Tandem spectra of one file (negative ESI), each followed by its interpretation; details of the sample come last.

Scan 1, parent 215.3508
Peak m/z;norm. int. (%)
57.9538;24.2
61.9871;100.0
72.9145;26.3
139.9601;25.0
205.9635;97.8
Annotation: Unassigned. It comes off at 9.9 min. CE 30.

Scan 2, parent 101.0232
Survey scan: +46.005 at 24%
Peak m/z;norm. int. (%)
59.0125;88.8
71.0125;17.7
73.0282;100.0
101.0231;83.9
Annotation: Assigned ions: 73.0282 C3H5O2-, 59.0125 C2H3O2-. The ion is C4H5O3-. It comes off at 10.0 min. CE 30.

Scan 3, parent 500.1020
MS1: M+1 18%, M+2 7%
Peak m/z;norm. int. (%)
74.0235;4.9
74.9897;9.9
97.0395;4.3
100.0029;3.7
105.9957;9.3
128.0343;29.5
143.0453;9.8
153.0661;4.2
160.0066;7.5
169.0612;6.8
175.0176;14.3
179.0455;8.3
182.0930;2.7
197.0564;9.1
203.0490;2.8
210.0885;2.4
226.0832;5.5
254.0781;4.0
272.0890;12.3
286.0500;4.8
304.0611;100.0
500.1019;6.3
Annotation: Assigned ions: 143.0453 C5H7N2O3-, 128.0343 C5H6NO3-, 105.9957 C2H4NO2S-, 74.9897 C2H3OS-. C16H26N3O11S2-; most likely C16H27N3O11S2 as [M-H]-. No structure assigned. It comes off at 9.8 min. CE 30.
Structure candidates for C16H27N3O11S2 [M-H]-, most likely first: NC(CCC(=O)NC(CSSC1OC(CO)C(O)C(O)C1O)C(=O)NCC(=O)O)C(=O)O (in silico), p=23% | other, p=77%

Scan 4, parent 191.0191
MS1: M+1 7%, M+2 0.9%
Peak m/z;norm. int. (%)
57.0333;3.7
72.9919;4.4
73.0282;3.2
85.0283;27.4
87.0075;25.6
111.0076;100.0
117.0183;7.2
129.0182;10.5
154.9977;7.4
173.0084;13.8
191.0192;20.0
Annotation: Main product ions: 111.0076 C5H3O3-, 87.0075 C3H3O3-, 85.0283 C4H5O2-. [M-H]-, C6H8O7, O=C(O)CC(O)(CC(=O)O)C(=O)O, Citric acid [level 2] The isomer Isocitric acid (O=C(O)CC(C(=O)O)C(O)C(=O)O) fits about as well. It comes off at 9.8 min. CE 30.

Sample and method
Species: Arabidopsis thaliana
Instrument: Thermo Q Exactive HF hybrid Orbitrap
Preparation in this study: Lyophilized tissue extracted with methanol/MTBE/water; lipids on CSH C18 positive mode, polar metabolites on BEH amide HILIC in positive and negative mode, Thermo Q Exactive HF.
Material: plant tissue
Method: HILIC amide, negative mode
Dataset: Arabidopsis Nit1 knockout metabolomics
